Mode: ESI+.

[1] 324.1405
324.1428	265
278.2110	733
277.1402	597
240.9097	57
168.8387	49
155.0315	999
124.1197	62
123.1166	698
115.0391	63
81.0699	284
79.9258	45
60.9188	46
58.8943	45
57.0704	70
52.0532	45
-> Likely formula C14H23NO6 ([M+Na]+, ion C14H23NNaO6+). Estimated probability 0.92. tR 5.5 min.
Fragment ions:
57.0704 C4H9+
81.0699 C6H9+
115.0391 C5H7O3+
123.1166 C9H15+
155.0315 C5H8NaO4+
324.1428 precursor

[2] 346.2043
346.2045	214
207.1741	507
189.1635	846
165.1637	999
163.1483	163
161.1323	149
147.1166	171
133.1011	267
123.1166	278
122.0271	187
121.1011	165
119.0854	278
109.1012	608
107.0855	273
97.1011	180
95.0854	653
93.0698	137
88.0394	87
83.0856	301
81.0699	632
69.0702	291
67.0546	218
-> Ion formula C17H32NO4S+; adduct and structure open. Estimated probability 0.97. tR 5.0 min.
Fragment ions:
67.0546 C5H7+
69.0702 C5H9+
81.0699 C6H9+
83.0856 C6H11+
88.0394 C3H6NO2+
93.0698 C7H9+
95.0854 C7H11+
97.1011 C7H13+
107.0855 C8H11+
109.1012 C8H13+
119.0854 C9H11+
121.1011 C9H13+
122.0271 C3H8NO2S+
123.1166 C9H15+
133.1011 C10H13+
147.1166 C11H15+
161.1323 C12H17+
163.1483 C12H19+
165.1637 C12H21+
189.1635 C14H21+
207.1741 C14H23O+
346.2045 precursor

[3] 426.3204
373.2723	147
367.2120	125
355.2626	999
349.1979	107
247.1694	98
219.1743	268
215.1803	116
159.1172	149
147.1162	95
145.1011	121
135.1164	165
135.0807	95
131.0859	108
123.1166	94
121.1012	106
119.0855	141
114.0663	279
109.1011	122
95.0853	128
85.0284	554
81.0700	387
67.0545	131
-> Level 3: CAR 17:2;O | C24H43NO5 | [M+H]+. tR 5.0 min.
Fragment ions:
67.0545 C5H7+
81.0700 C6H9+
85.0284 C4H5O2+
95.0853 C7H11+
109.1011 C8H13+
119.0855 C9H11+
121.1012 C9H13+
123.1166 C9H15+
131.0859 C10H11+
135.0807 C9H11O+
135.1164 C10H15+
145.1011 C11H13+
147.1162 C11H15+
159.1172 C12H15+
215.1803 C16H23+
219.1743 C15H23O+
355.2626 C24H35O2+ loss of H9NO3
373.2723 C24H37O3+ loss of 2 H2O + NH3

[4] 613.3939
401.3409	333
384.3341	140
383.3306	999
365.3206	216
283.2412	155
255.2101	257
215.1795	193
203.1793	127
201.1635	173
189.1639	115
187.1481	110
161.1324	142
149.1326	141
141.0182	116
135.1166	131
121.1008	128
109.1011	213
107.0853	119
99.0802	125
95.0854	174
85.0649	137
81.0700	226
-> Likely formula C33H56O10 ([M+H]+, ion C33H57O10+). Likely class: Steroids and steroid derivatives. Estimated probability 0.92. tR 4.9 min.
Fragment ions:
81.0700 C6H9+
85.0649 C5H9O+
95.0854 C7H11+
99.0802 C6H11O+
107.0853 C8H11+
109.1011 C8H13+
121.1008 C9H13+
135.1166 C10H15+
141.0182 C6H5O4+
149.1326 C11H17+
161.1324 C12H17+
187.1481 C14H19+
189.1639 C14H21+
201.1635 C15H21+
203.1793 C15H23+
215.1795 C16H23+
255.2101 C19H27+
283.2412 C21H31+
383.3306 C27H43O+
401.3409 C27H45O2+

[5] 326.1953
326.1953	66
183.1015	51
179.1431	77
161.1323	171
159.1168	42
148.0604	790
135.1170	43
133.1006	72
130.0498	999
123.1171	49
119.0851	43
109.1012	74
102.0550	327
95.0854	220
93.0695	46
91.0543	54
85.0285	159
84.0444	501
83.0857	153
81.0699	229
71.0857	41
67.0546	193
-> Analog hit: 3-hydroxylauroyl glutamic acid | CCCCCCCCCC(O)CC(=O)NC(CCC(=O)O)C(=O)O | [M+H-H2O]+ | delta -2.0157 | -H2. Ion formula C17H28NO5+. The scaffold is a hypothesis. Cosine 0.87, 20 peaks. tR 5.0 min.
Fragment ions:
67.0546 C5H7+
71.0857 C5H11+
81.0699 C6H9+
83.0857 C6H11+
84.0444 C4H6NO+
85.0285 C4H5O2+
91.0543 C7H7+
93.0695 C7H9+
95.0854 C7H11+
102.0550 C4H8NO2+
109.1012 C8H13+
119.0851 C9H11+
123.1171 C9H15+
130.0498 C5H8NO3+
133.1006 C10H13+
135.1170 C10H15+
148.0604 C5H10NO4+
161.1323 C12H17+
179.1431 C12H19O+
326.1953 precursor

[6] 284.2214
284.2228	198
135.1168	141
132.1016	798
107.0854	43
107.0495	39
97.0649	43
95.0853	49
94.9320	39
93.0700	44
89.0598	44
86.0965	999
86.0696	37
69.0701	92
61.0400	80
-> Likely formula C16H29NO3 ([M+H]+, ion C16H30NO3+). Likely class: Carboxylic acids and derivatives. Estimated probability 0.73. tR 5.7 min.
Fragment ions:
69.0701 C5H9+
86.0965 C5H12N+
93.0700 C7H9+
95.0853 C7H11+
97.0649 C6H9O+
107.0854 C8H11+
132.1016 C6H14NO2+
135.1168 C10H15+
284.2228 precursor

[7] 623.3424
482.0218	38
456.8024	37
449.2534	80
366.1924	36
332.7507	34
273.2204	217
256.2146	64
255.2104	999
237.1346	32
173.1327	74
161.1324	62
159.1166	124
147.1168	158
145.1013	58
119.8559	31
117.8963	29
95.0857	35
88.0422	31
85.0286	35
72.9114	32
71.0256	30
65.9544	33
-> Likely formula C33H50O11 ([M+H]+, ion C33H51O11+). Likely class: Steroids and steroid derivatives. Estimated probability 0.92. tR 5.4 min.
Structure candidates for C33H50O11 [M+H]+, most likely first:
CC1C2C(CC3C4CCC5CC(OC6OC(C(=O)O)C(O)C(O)C6O)CCC5(C)C4CCC32C)OC12CCC(C(=O)O)CO2 (in silico): 0.14
none of these: 0.86
Fragment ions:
145.1013 C11H13+
147.1168 C11H15+
159.1166 C12H15+
161.1324 C12H17+
173.1327 C13H17+
255.2104 C19H27+
273.2204 C19H29O+
449.2534 C25H37O7+

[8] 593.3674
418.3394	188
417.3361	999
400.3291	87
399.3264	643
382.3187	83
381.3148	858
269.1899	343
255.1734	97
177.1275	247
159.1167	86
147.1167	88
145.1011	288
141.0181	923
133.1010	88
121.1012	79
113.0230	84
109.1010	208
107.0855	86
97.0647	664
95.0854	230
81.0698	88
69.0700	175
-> Likely formula C33H52O9 ([M+H]+, ion C33H53O9+). Likely class: Steroids and steroid derivatives. Estimated probability 0.95. tR 5.3 min.
Fragment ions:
69.0700 C5H9+
81.0698 C6H9+
95.0854 C7H11+
97.0647 C6H9O+
107.0855 C8H11+
109.1010 C8H13+
113.0230 C5H5O3+
121.1012 C9H13+
133.1010 C10H13+
141.0181 C6H5O4+
145.1011 C11H13+
147.1167 C11H15+
159.1167 C12H15+
177.1275 C12H17O+
255.1734 C18H23O+
269.1899 C19H25O+
381.3148 C27H41O+
399.3264 C27H43O2+
417.3361 C27H45O3+

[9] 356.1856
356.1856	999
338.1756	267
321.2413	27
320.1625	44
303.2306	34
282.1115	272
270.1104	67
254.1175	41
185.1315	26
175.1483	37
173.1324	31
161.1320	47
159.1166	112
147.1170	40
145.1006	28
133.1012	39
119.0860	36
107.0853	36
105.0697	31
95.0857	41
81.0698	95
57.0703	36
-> Ion formula C21H26NO4+; adduct and structure open. Estimated probability 0.98. tR 5.8 min.
Fragment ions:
57.0703 C4H9+
81.0698 C6H9+
95.0857 C7H11+
105.0697 C8H9+
107.0853 C8H11+
119.0860 C9H11+
133.1012 C10H13+
145.1006 C11H13+
147.1170 C11H15+
159.1166 C12H15+
161.1320 C12H17+
173.1324 C13H17+
175.1483 C13H19+
185.1315 C14H17+
254.1175 C16H16NO2+
282.1115 C17H16NO3+ loss of C4H10O
338.1756 C21H24NO3+ loss of H2O
356.1856 precursor

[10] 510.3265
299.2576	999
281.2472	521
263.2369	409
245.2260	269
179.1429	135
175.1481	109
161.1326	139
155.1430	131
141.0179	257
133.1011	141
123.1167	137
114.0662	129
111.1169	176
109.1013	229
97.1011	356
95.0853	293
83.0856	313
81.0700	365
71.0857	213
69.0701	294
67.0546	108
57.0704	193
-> Likely formula C24H44O10 ([M+NH4]+, ion C24H48NO10+). Estimated probability 0.93. tR 5.1 min.
Fragment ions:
57.0704 C4H9+
67.0546 C5H7+
69.0701 C5H9+
71.0857 C5H11+
81.0700 C6H9+
83.0856 C6H11+
95.0853 C7H11+
97.1011 C7H13+
109.1013 C8H13+
111.1169 C8H15+
123.1167 C9H15+
133.1011 C10H13+
141.0179 C6H5O4+
155.1430 C10H19O+
161.1326 C12H17+
175.1481 C13H19+
179.1429 C12H19O+
245.2260 C18H29+
263.2369 C18H31O+
281.2472 C18H33O2+
299.2576 C18H35O3+

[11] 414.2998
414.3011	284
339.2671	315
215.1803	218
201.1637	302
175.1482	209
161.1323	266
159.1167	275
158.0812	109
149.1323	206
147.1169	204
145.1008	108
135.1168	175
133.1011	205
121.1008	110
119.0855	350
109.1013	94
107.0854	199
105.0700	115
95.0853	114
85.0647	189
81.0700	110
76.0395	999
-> [M+H-2H2O]+ of Glycoursodeoxycholic acid (C26H43NO5); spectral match. CC(CCC(=O)NCC(=O)O)C1CCC2C3C(O)CC4CC(O)CCC4(C)C3CCC12C. (Lipids and lipid-like molecules > Steroids and steroid derivatives). tR 5.8 min.
Fragment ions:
76.0395 C2H6NO2+
81.0700 C6H9+
85.0647 C5H9O+
95.0853 C7H11+
105.0700 C8H9+
107.0854 C8H11+
109.1013 C8H13+
119.0855 C9H11+
121.1008 C9H13+
133.1011 C10H13+
135.1168 C10H15+
145.1008 C11H13+
147.1169 C11H15+
149.1323 C11H17+
158.0812 C7H12NO3+ (*C(C)CCC(=O)NCC(=O)O)
159.1167 C12H15+
161.1323 C12H17+
175.1482 C13H19+
201.1637 C15H21+
215.1803 C16H23+
339.2671 C24H35O+ loss of C2H5NO2
414.3011 precursor

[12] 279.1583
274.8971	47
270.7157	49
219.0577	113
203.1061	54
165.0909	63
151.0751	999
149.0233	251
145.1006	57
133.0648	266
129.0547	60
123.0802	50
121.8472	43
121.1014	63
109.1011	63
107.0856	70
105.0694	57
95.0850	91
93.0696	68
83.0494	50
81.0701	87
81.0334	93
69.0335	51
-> Ion formula C16H23O4+; adduct and structure open. Estimated probability 0.98. tR 5.2 min.
Fragment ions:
69.0335 C4H5O+
81.0334 C5H5O+
81.0701 C6H9+
83.0494 C5H7O+
93.0696 C7H9+
95.0850 C7H11+
105.0694 C8H9+
107.0856 C8H11+
109.1011 C8H13+
121.1014 C9H13+
123.0802 C8H11O+
129.0547 C6H9O3+
133.0648 C9H9O+
145.1006 C11H13+
149.0233 C8H5O3+
151.0751 C9H11O2+
165.0909 C10H13O2+
203.1061 C13H15O2+ loss of C3H8O2

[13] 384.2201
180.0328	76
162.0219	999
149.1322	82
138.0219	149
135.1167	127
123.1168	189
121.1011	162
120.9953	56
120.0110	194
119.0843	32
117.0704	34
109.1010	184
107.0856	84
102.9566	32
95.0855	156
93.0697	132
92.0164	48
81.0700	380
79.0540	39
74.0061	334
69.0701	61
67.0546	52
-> Ion formula C20H34NO4S+; adduct and structure open. Estimated probability 0.98. tR 5.4 min.
Fragment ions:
67.0546 C5H7+
69.0701 C5H9+
74.0061 C2H4NS+
81.0700 C6H9+
92.0164 C2H6NOS+
93.0697 C7H9+
95.0855 C7H11+
107.0856 C8H11+
109.1010 C8H13+
120.0110 C3H6NO2S+
120.9953 C3H5O3S+
121.1011 C9H13+
123.1168 C9H15+
135.1167 C10H15+
138.0219 C3H8NO3S+
149.1322 C11H17+
162.0219 C5H8NO3S+
180.0328 C5H10NO4S+

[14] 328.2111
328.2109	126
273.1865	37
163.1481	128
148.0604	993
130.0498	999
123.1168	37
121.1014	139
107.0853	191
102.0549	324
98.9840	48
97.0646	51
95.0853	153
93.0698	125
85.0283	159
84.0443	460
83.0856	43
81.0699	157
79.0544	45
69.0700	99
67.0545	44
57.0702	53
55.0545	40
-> Ion formula C17H30NO5+; adduct and structure open. Likely class: Carboxylic acids and derivatives. Estimated probability 0.99. tR 5.2 min.
Fragment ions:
55.0545 C4H7+
57.0702 C4H9+
67.0545 C5H7+
69.0700 C5H9+
79.0544 C6H7+
81.0699 C6H9+
83.0856 C6H11+
84.0443 C4H6NO+
85.0283 C4H5O2+
93.0698 C7H9+
95.0853 C7H11+
97.0646 C6H9O+
102.0549 C4H8NO2+
107.0853 C8H11+
121.1014 C9H13+
130.0498 C5H8NO3+
148.0604 C5H10NO4+
163.1481 C12H19+
328.2109 precursor

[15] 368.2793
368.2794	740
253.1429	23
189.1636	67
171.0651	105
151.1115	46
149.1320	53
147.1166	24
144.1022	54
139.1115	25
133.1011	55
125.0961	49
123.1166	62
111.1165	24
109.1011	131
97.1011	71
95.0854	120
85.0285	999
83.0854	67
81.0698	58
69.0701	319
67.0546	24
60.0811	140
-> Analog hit: CAR 18:2 | [M+H]+ | delta -56.0626 | -C4H8. So [M+H]+ of C21H37NO4. Most simply C4H8 fewer (shorter chain), position undetermined. Treat the relationship as a lead only. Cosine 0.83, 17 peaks. tR 5.0 min.
Fragment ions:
60.0811 C3H10N+
67.0546 C5H7+
69.0701 C5H9+
81.0698 C6H9+
83.0854 C6H11+
85.0285 C4H5O2+
95.0854 C7H11+
97.1011 C7H13+
109.1011 C8H13+
111.1165 C8H15+
123.1166 C9H15+
144.1022 C7H14NO2+
147.1166 C11H15+
189.1636 C14H21+
368.2794 precursor

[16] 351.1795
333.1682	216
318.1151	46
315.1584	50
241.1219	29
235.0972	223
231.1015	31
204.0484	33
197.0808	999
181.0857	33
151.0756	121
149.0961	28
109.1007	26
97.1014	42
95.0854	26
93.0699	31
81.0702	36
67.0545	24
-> Ion formula C19H27O6+; adduct and structure open. Estimated probability 0.99. tR 5.4 min.
Fragment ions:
97.1014 C7H13+
151.0756 C9H11O2+
197.0808 C10H13O4+
235.0972 C13H15O4+
315.1584 C19H23O4+ loss of 2 H2O
333.1682 C19H25O5+ loss of H2O

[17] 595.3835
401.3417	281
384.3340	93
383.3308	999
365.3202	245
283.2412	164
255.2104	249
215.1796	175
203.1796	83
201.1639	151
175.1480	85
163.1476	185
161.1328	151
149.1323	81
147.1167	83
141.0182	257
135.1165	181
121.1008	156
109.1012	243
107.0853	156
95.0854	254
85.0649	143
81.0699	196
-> Ion formula C33H55O9+; adduct and structure open. Likely class: Steroids and steroid derivatives. Estimated probability 0.99. tR 5.0 min.
Fragment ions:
81.0699 C6H9+
85.0649 C5H9O+
95.0854 C7H11+
107.0853 C8H11+
109.1012 C8H13+
121.1008 C9H13+
135.1165 C10H15+
141.0182 C6H5O4+
147.1167 C11H15+
149.1323 C11H17+
161.1328 C12H17+
163.1476 C12H19+
175.1480 C13H19+
201.1639 C15H21+
203.1796 C15H23+
215.1796 C16H23+
255.2104 C19H27+
283.2412 C21H31+
365.3202 C27H41+
383.3308 C27H43O+
401.3417 C27H45O2+

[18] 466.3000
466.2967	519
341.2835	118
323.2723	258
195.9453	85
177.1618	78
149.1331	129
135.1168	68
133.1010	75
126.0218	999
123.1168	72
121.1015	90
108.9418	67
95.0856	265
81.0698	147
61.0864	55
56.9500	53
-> Ion formula C26H44NO4S+; adduct and structure open. Likely class: Steroids and steroid derivatives. Estimated probability 1.00. tR 5.6 min.
Fragment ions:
81.0698 C6H9+
95.0856 C7H11+
121.1015 C9H13+
123.1168 C9H15+
126.0218 C2H8NO3S+
133.1010 C10H13+
135.1168 C10H15+
149.1331 C11H17+
323.2723 C24H35+
341.2835 C24H37O+
466.2967 precursor

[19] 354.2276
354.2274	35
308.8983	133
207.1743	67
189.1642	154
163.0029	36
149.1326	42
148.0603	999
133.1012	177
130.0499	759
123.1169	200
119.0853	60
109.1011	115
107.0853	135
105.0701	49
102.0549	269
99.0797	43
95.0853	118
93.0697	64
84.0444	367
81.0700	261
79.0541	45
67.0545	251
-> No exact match. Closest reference: FA 15:1 amide of glutamic acid ([M+H]+ 370.2588), shifted by -16.0313 (-CH4). So [M+H]+ of C19H31NO5. The link is tentative. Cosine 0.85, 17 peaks. tR 5.5 min.
Fragment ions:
67.0545 C5H7+
79.0541 C6H7+
81.0700 C6H9+
84.0444 C4H6NO+
93.0697 C7H9+
95.0853 C7H11+
102.0549 C4H8NO2+
105.0701 C8H9+
107.0853 C8H11+
109.1011 C8H13+
119.0853 C9H11+
123.1169 C9H15+
130.0499 C5H8NO3+
133.1012 C10H13+
148.0603 C5H10NO4+
149.1326 C11H17+
189.1642 C14H21+
207.1743 C14H23O+
354.2274 precursor

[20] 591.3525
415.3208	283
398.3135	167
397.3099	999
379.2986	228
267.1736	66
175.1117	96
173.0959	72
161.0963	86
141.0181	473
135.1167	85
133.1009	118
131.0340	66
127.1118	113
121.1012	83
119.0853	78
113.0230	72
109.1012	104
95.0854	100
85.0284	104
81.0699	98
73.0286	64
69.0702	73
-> Likely formula C33H50O9 ([M+H]+, ion C33H51O9+). Likely class: Steroids and steroid derivatives. Estimated probability 0.78. tR 5.4 min.
Fragment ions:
69.0702 C5H9+
73.0286 C3H5O2+
81.0699 C6H9+
85.0284 C4H5O2+
95.0854 C7H11+
109.1012 C8H13+
113.0230 C5H5O3+
119.0853 C9H11+
121.1012 C9H13+
127.1118 C8H15O+
131.0340 C5H7O4+
133.1009 C10H13+
135.1167 C10H15+
141.0181 C6H5O4+
161.0963 C11H13O+
173.0959 C12H13O+
175.1117 C12H15O+
267.1736 C19H23O+
379.2986 C27H39O+
397.3099 C27H41O2+
415.3208 C27H43O3+

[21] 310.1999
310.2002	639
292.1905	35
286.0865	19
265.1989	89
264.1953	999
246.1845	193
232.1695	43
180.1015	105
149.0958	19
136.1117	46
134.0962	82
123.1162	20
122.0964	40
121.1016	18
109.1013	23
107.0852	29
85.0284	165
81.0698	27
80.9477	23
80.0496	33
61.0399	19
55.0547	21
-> Ion formula probably C17H28NO4+. Estimated probability 0.79. tR 5.3 min.
Fragment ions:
85.0284 C4H5O2+
122.0964 C8H12N+
134.0962 C9H12N+
136.1117 C9H14N+
180.1015 C10H14NO2+
232.1695 C15H22NO+ loss of C2H6O3
246.1845 C16H24NO+ loss of CH2O2 + H2O
264.1953 C16H26NO2+ loss of CH2O2
310.2002 precursor

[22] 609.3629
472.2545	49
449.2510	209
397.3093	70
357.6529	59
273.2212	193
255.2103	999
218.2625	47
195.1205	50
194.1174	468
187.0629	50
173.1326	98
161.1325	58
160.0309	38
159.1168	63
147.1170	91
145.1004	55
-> Likely formula C33H52O10 ([M+H]+, ion C33H53O10+). Likely class: Steroids and steroid derivatives. Estimated probability 0.95. tR 5.5 min.
Fragment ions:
145.1004 C11H13+
147.1170 C11H15+
159.1168 C12H15+
161.1325 C12H17+
173.1326 C13H17+
255.2103 C19H27+
273.2212 C19H29O+
397.3093 C27H41O2+

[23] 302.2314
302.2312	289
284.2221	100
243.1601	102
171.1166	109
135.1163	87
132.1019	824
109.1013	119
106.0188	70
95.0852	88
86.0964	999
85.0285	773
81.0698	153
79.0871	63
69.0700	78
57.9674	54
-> Ion formula C16H32NO4+; adduct and structure open. Estimated probability 0.93. tR 5.2 min.
Fragment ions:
69.0700 C5H9+
81.0698 C6H9+
85.0285 C4H5O2+
86.0964 C5H12N+
95.0852 C7H11+
109.1013 C8H13+
132.1019 C6H14NO2+
135.1163 C10H15+
171.1166 C13H15+
284.2221 C16H30NO3+ loss of H2O
302.2312 precursor

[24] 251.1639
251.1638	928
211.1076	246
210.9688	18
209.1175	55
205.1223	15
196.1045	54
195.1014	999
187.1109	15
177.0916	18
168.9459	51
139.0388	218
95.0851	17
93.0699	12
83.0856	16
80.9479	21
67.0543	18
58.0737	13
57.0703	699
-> Likely formula C15H22O3 ([M+H]+, ion C15H23O3+). Estimated probability 0.96. tR 5.6 min.
Structure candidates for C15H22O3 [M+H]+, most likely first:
3,5-Di-Tert-Butyl-4-Hydroxybenzoic Acid, CC(C)(C)c1cc(C(=O)O)cc(C(C)(C)C)c1O: 0.30
none of these: 0.70
Fragment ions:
57.0703 C4H9+
139.0388 C7H7O3+
195.1014 C11H15O3+ loss of C4H8
209.1175 C12H17O3+ loss of C3H6
251.1638 precursor

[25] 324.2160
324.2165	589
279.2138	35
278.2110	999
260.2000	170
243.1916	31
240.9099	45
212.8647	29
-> Ion formula C18H30NO4+; adduct and structure open. Estimated probability 0.98. tR 5.6 min.
Structure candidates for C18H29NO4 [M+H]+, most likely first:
JA-L-Ile, CCC=CCC1C(=O)CCC1CC(=O)NC(C(=O)O)C(C)CC: 0.49
CCC=CCC1C(=O)CCC1CC(=O)NC(CC(C)C)C(=O)O: 0.13
none of these: 0.38
Fragment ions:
260.2000 C17H26NO+ loss of CH2O2 + H2O
278.2110 C17H28NO2+ loss of CH2O2
324.2165 precursor

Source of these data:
Organism: Homo sapiens
Mass spectrometer: Q Exactive
Preparation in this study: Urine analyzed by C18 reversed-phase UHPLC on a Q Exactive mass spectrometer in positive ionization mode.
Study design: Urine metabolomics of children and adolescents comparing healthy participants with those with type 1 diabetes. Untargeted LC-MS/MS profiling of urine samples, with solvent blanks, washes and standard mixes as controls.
Method: C18 RP-UHPLC positive mode, Q Exactive
Clinical group: type 1 diabetes
Material: urine
Study: SEED Grants - - Urine
Repository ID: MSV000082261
